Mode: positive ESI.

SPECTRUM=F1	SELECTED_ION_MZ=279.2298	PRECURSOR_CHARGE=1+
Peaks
81.0697  100% (C6H9+)
95.0842  74% (C7H11+)
67.0545  44% (C5H7+)
79.0533  36% (C6H7+)
145.1006  33% (C11H13+)
93.0699  27% (C7H9+)
107.0853  23% (C8H11+)
109.1025  23%
121.1005  18% (C9H13+)
91.0536  16% (C7H7+)
Assignment: Composition C18H31O2+; not identified further. (p = 1.00). RT = 5.0 min

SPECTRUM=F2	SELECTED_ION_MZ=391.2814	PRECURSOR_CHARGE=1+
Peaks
355.2602  100% (C24H35O2+ loss of 2 H2O)
159.1153  79% (C12H15+)
133.0996  36% (C10H13+)
147.1155  30% (C11H15+)
145.0999  28% (C11H13+)
356.2644  27%
161.1309  27% (C12H17+)
337.2497  26% (C24H33O+ loss of 3 H2O)
199.1466  25% (C15H19+)
105.0691  23% (C8H9+)
Assignment: C24H39O4+; most likely C24H38O4 as [M+H]+. No structure assigned. Likely class: Steroids and steroid derivatives. (p = 0.81). RT = 5.1 min.
Chance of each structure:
CC(CCC(=O)O)C1CCC2C3CC(=O)C4CC(O)CCC4(C)C3CCC12C as [M+H]+: 0.16
3beta,7beta-Dihydroxychol-5-en-24-oic Acid, CC(CCC(=O)O)C1CCC2C3C(O)C=C4CC(O)CCC4(C)C3CCC12C as [M+H]+: 0.06
Muricholic acid, CC(CCC(=O)O)C1CCC2C3C(O)C(O)C4CC(O)CCC4(C)C3CCC12C as [M+H-H2O]+: 0.04
12alpha-hydroxy-3-oxo-5beta-cholan-24-oate, CC(CCC(=O)O)C1CCC2C3CCC4CC(=O)CCC4(C)C3CC(O)C12C as [M+H]+: 0.04
none of these: 0.70

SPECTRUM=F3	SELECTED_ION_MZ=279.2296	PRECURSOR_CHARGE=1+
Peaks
81.0695  100% (C6H9+)
95.0848  98% (C7H11+)
93.0686  35% (C7H9+)
67.0543  32% (C5H7+)
109.1003  30% (C8H13+)
131.0849  22% (C10H11+)
107.0848  22% (C8H11+)
91.0541  22% (C7H7+)
79.0539  19% (C6H7+)
135.1156  18% (C10H15+)
Assignment: Composition C18H31O2+; not identified further. Likely class: Fatty Acyls. (p = 1.00). RT = 5.1 min

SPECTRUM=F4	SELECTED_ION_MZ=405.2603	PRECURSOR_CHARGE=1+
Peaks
353.2442  100%
335.2330  54%
147.1151  34% (C11H15+)
371.2550  33%
157.0998  31% (C12H13+)
135.1154  28% (C10H15+)
159.1144  28% (C12H15+)
173.1295  26% (C13H17+)
133.1005  24% (C10H13+)
131.0846  22% (C10H11+)
Assignment: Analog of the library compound (CC(CCC(=O)O)C1CCC2C3CC(=O)C4CC(=O)CCC4(C)C3CCC12C); mass difference +15.9949, +O. Ion C24H37O5+, neutral C24H36O5. Suggests an extra oxygen (hydroxylated or oxidized form). The scaffold is a hypothesis. RT = 5.3 min

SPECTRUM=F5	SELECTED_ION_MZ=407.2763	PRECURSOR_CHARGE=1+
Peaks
353.2439  100% (C24H33O2+ loss of 3 H2O)
335.2334  62% (C24H31O+ loss of H8O4)
343.2617  42% (C23H35O2+ loss of CH2O2 + H2O)
95.0851  42% (C7H11+)
107.0844  41% (C8H11+)
109.1002  34% (C8H13+)
133.0990  33% (C10H13+)
147.1144  31% (C11H15+)
213.1596  28%
157.0994  27% (C12H13+)
Assignment: Best ion formula, uncertain: C24H39O5+. Likely class: Steroids and steroid derivatives. (p = 0.85). RT = 5.4 min

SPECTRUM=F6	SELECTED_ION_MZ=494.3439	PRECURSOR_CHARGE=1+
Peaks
494.3427  100% (C28H48NO6+ (precursor))
123.0430  68% (C7H7O2+)
333.2391  67% (C21H33O3+)
85.0281  34% (C4H5O2+)
435.2685  18% (C25H39O6+ loss of C3H9N)
334.2433  16%
305.2444  14% (C20H33O2+)
144.1004  10% (C7H14NO2+)
149.0957  9% (C10H13O+)
124.0457  7%
Assignment: Lipid: CAR 21:4;O2 (C28H47NO6, [M+H]+). Only the carbons, unsaturation and extra oxygens of the chain are known. RT = 5.5 min

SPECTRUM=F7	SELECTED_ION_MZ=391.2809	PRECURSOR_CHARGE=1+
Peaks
355.2594  100% (C24H35O2+ loss of 2 H2O)
159.1147  67% (C12H15+)
147.1158  50% (C11H15+)
161.1308  47% (C12H17+)
327.2651  46% (C23H35O+ loss of CH2O2 + H2O)
133.0997  42% (C10H13+)
215.1768  41% (C16H23+)
199.1455  39% (C15H19+)
337.2489  38% (C24H33O+ loss of 3 H2O)
201.1613  37% (C15H21+)
Assignment: C24H39O4+; most likely C24H38O4 as [M+H]+. No structure assigned. Likely class: Steroids and steroid derivatives. (p = 0.78). RT = 5.6 min.
Chance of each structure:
CC(CCC(=O)O)C1CCC2C3CC(=O)C4CC(O)CCC4(C)C3CCC12C as [M+H]+: 0.16
3beta,7beta-Dihydroxychol-5-en-24-oic Acid, CC(CCC(=O)O)C1CCC2C3C(O)C=C4CC(O)CCC4(C)C3CCC12C as [M+H]+: 0.06
Muricholic acid, CC(CCC(=O)O)C1CCC2C3C(O)C(O)C4CC(O)CCC4(C)C3CCC12C as [M+H-H2O]+: 0.04
12alpha-hydroxy-3-oxo-5beta-cholan-24-oate, CC(CCC(=O)O)C1CCC2C3CCC4CC(=O)CCC4(C)C3CC(O)C12C as [M+H]+: 0.04
none of these: 0.70

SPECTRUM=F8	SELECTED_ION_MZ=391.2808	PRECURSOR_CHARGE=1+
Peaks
355.2600  100% (C24H35O2+ loss of 2 H2O)
159.1150  84% (C12H15+)
373.2704  36% (C24H37O3+ loss of H2O)
356.2647  33%
133.1013  32% (C10H13+)
161.1301  31% (C12H17+)
147.1150  30% (C11H15+)
145.0994  29% (C11H13+)
173.1293  28%
105.0695  27% (C8H9+)
Assignment: C24H39O4+; most likely C24H38O4 as [M+H]+. No structure assigned. Likely class: Steroids and steroid derivatives. (p = 0.79). RT = 5.6 min.
Chance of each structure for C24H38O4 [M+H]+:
3beta,6beta-Dihydroxychol-4-en-24-oic Acid, CC(CCC(=O)O)C1CCC2C3CC(O)C4=CC(O)CCC4(C)C3CCC12C: 0.06
3beta,7beta-Dihydroxychol-5-en-24-oic Acid, CC(CCC(=O)O)C1CCC2C3C(O)C=C4CC(O)CCC4(C)C3CCC12C: 0.06
none of these: 0.88

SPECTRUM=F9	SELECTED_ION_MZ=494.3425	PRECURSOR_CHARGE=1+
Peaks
494.3418  100% (C28H48NO6+ (precursor))
333.2392  65% (C21H33O3+)
123.0429  57% (C7H7O2+)
85.0279  29% (C4H5O2+)
334.2437  17%
305.2439  13% (C20H33O2+)
435.2695  11% (C25H39O6+ loss of C3H9N)
144.1000  8% (C7H14NO2+)
163.0744  5% (C10H11O2+)
124.0452  5%
Assignment: Fragments are those of a acylcarnitine. Mass fits CAR 21:4;O2, C28H47NO6, as [M+H]+. The places of the oxygens and of any double bond are not determined. RT = 5.6 min

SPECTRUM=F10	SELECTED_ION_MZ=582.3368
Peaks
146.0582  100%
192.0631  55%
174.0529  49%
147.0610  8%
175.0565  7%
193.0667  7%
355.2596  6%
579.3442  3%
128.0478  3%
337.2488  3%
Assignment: No confident match or formula. RT = 5.8 min

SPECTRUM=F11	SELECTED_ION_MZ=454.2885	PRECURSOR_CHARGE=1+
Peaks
313.2701  100% (C19H37O3+)
314.2718  27%
123.1148  15% (C9H15+)
257.2472  12% (C16H33O2+)
137.0568  10%
113.0577  10% (C6H9O2+)
109.0995  10% (C8H13+)
165.0882  9% (C10H13O2+)
95.0835  9% (C7H11+)
282.2757  9% (C18H36NO+)
Assignment: Fragments are those of a lysophosphatidylethanolamine. Mass fits LPE 16:0, C21H44NO7P, as [M+H]+. RT = 6.4 min

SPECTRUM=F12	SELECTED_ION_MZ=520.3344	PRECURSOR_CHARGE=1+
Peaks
184.0712  100% (C5H15NO4P+)
104.1059  26% (C5H14NO+)
520.3342  13% (C26H51NO7P+ (precursor))
124.9983  7% (C2H6O4P+)
185.0743  7%
86.0959  6% (C5H12N+)
502.3233  4% (C26H49NO6P+ loss of H2O)
337.2705  2%
258.1075  2%
Assignment: [M+H]+ of LPC 18:2, C26H50NO7P (rule-based lipid annotation). RT = 6.4 min

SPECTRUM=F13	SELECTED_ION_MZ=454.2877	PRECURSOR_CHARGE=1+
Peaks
313.2696  100% (C19H37O3+)
314.2749  33%
282.2754  19% (C18H36NO+)
185.1301  14% (C14H17+)
155.0081  12% (C3H8O5P+)
161.1296  11% (C12H17+)
109.1016  10% (C8H13+)
95.0844  10% (C7H11+)
125.0945  9% (C8H13O+)
119.0834  9% (C9H11+)
Assignment: [M+H]+ of LPE 16:0, C21H44NO7P (rule-based lipid annotation). The spectrum gives chain length, not branching or attachment site. RT = 6.5 min

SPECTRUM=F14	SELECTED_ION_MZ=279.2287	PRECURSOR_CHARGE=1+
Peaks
95.0849  100% (C7H11+)
81.0692  81% (C6H9+)
67.0543  32% (C5H7+)
109.1004  26% (C8H13+)
107.0846  20% (C8H11+)
79.0535  17% (C6H7+)
93.0693  17% (C7H9+)
131.0845  16% (C10H11+)
121.0992  14% (C9H13+)
135.1145  12% (C10H15+)
Assignment: Composition C18H31O2+; not identified further. Likely class: Fatty Acyls. (p = 1.00). RT = 6.6 min

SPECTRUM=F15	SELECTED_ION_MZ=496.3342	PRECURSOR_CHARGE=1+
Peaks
184.0710  100% (C5H15NO4P+)
104.1059  23% (C5H14NO+)
496.3333  13% (C24H51NO7P+ (precursor))
124.9984  7% (C2H6O4P+)
185.0744  6%
313.2696  5% (C19H37O3+)
478.3244  5% (C24H49NO6P+ loss of H2O)
86.0956  5% (C5H12N+)
258.1073  2%
Assignment: LPC 16:0, C24H50NO7P, [M+H]+; lysophosphatidylcholine by its class-specific fragments. The spectrum gives chain length, not branching or attachment site. RT = 6.6 min

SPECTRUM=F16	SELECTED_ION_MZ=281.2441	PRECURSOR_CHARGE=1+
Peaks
95.0845  100% (C7H11+)
81.0694  69% (C6H9+)
109.1000  66% (C8H13+)
121.0994  64% (C9H13+)
133.0995  57% (C10H13+)
93.0689  56% (C7H9+)
119.0841  55% (C9H11+)
83.0848  55% (C6H11+)
105.0690  54% (C8H9+)
107.0843  49% (C8H11+)
Assignment: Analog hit: FA 20:2 | [M+H]+ | delta -28.0313 | -C2H4. Formula C18H32O2, [M+H]+. Likely change: C2H4 fewer (chain two carbons shorter). Treat the relationship as a lead only. RT = 6.7 min

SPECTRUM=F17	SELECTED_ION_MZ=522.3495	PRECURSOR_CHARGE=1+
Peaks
184.0709  100% (C5H15NO4P+)
104.1057  25% (C5H14NO+)
522.3481  16% (C26H53NO7P+ (precursor))
185.0748  6%
124.9980  6% (C2H6O4P+)
86.0957  5% (C5H12N+)
504.3386  4% (C26H51NO6P+ loss of H2O)
339.2854  4%
258.1066  2%
Assignment: Lipid: LPC 18:1 (C26H52NO7P, [M+H]+). RT = 6.8 min

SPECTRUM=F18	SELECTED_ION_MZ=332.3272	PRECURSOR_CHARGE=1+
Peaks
240.2661  100% (C16H34N+ loss of C7H8)
332.3271  99% (C23H42N+ (precursor))
91.0530  87% (C7H7+)
241.2682  12%
109.0994  12% (C8H13+)
107.0846  7% (C8H11+)
83.0851  7% (C6H11+)
109.0637  6%
147.1158  6% (C11H15+)
125.0966  6%
Assignment: Benzyl-dimethyl-tetradecylammonium, CCCCCCCCCCCCCC[N+](C)(C)Cc1ccccc1 or a close isomer (C23H42N, [M]+). Likely class: Benzene and substituted derivatives. (p = 0.94). RT = 7.0 min.
Chance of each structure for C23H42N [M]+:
Benzyl-dimethyl-tetradecylammonium, CCCCCCCCCCCCCC[N+](C)(C)Cc1ccccc1: 0.94
none of these: 0.06

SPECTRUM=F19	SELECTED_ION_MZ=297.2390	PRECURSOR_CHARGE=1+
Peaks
147.1150  100% (C11H15+)
81.0695  49% (C6H9+)
95.0845  47% (C7H11+)
105.0689  47% (C8H9+)
119.0839  34% (C9H11+)
91.0537  31% (C7H7+)
121.1006  28% (C9H13+)
99.0800  26% (C6H11O+)
93.0693  25% (C7H9+)
165.1245  24% (C11H17O+)
Assignment: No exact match. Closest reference: FA 18:3;O ([M+H]+ 295.2268), shifted by +2.0157 (+H2). That gives C18H32O3 ([M+H]+). The scaffold is a hypothesis. RT = 7.0 min

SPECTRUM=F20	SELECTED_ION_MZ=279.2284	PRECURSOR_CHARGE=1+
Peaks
95.0848  100% (C7H11+)
121.1009  68% (C9H13+)
225.1814  65% (C14H25O2+ loss of C4H6)
81.0692  54% (C6H9+)
97.0619  51%
211.1670  50% (C13H23O2+ loss of C5H8)
147.1162  47% (C11H15+)
109.0625  42% (C7H9O+)
93.0690  39% (C7H9+)
109.0990  35% (C8H13+)
Assignment: Composition C18H31O2+; not identified further. (p = 1.00). RT = 7.1 min

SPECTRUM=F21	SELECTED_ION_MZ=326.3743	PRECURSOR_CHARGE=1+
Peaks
326.3743  100% (C22H48N+ (precursor))
186.2184  24% (C12H28N+)
187.2232  5%
184.2025  3%
95.0842  2%
109.1009  1%
81.0680  1%
111.0791  1%
123.0776  1%
123.0422  1%
Assignment: Didecyl-dimethylammonium, CCCCCCCCCC[N+](C)(C)CCCCCCCCCC or a close isomer (C22H48N, [M]+). Likely class: Organonitrogen compounds. (p = 0.92). RT = 7.3 min.
Chance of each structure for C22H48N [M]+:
Didecyl-dimethylammonium, CCCCCCCCCC[N+](C)(C)CCCCCCCCCC: 0.92
none of these: 0.08

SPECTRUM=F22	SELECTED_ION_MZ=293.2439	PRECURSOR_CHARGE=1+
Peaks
95.0844  100% (C7H11+)
81.0696  62% (C6H9+)
109.1002  41% (C8H13+)
131.0836  25% (C10H11+)
67.0541  25% (C5H7+)
93.0693  25% (C7H9+)
121.0998  23% (C9H13+)
79.0540  22% (C6H7+)
135.1156  21% (C10H15+)
107.0835  17% (C8H11+)
Assignment: C19H33O2+; most likely C19H32O2 as [M+H]+. No structure assigned. Likely class: Fatty Acyls. (p = 0.90). RT = 7.4 min

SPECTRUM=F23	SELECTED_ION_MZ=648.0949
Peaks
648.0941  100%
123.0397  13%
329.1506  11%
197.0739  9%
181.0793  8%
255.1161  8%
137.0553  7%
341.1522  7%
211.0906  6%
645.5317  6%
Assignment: No annotation. RT = 10.4 min

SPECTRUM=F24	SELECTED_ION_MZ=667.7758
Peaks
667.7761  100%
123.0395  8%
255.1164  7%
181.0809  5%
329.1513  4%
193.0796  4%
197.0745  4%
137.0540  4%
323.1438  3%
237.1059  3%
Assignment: Unknown. RT = 10.6 min

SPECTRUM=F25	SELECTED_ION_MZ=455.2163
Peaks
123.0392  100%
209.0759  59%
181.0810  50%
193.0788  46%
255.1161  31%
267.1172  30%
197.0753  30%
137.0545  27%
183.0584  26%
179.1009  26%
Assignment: Unknown. RT = 10.6 min

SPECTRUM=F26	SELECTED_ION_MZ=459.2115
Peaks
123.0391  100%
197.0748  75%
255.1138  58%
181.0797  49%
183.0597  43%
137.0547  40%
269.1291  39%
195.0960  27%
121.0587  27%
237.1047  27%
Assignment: Unassigned. RT = 10.6 min

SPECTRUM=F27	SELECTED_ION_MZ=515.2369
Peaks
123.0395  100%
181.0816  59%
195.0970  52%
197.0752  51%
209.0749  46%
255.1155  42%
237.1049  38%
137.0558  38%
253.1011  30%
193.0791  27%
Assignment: Unknown. RT = 10.7 min

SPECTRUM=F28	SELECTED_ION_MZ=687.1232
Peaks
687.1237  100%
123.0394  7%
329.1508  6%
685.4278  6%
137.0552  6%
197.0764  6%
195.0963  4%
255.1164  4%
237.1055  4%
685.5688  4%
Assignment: Unassigned. RT = 10.8 min

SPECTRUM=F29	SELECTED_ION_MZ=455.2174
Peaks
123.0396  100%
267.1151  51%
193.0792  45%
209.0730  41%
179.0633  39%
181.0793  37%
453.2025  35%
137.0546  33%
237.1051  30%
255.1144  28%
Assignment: Unknown. RT = 10.8 min

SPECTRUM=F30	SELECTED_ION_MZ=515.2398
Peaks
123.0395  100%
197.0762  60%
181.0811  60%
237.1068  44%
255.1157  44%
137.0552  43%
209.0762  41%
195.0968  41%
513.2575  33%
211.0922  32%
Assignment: Unassigned. RT = 11.3 min

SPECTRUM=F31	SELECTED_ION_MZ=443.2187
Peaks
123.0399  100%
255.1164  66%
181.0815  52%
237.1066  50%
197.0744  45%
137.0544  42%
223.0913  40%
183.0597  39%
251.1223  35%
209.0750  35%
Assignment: Unknown. RT = 11.4 min

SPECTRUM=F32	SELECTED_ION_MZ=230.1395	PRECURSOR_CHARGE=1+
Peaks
230.1391  100% (C12H16N5+ (precursor))
124.0868  73% (C6H10N3+)
148.0856  63% (C8H10N3+ loss of C4H6N2)
107.0611  43% (C6H7N2+)
149.0828  24% (C7H9N4+ loss of C5H7N)
172.0847  11% (C10H10N3+ loss of C2H6N2)
189.1125  9% (C10H13N4+ loss of C2H3N)
131.0591  7% (C8H7N2+ loss of C4H9N3)
173.0939  5%
213.1098  4% (C12H13N4+ loss of NH3)
Assignment: Composition C12H16N5+; not identified further. Likely class: Diazines. (p = 1.00). RT = 12.2 min

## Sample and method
Organism: Mus musculus
Mass spectrometer: maXis
Preparation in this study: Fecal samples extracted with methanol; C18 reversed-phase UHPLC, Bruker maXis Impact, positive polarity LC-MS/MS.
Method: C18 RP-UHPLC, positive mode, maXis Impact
Material: feces
Extract: methanol
Data set: SEED Mouse Fecal
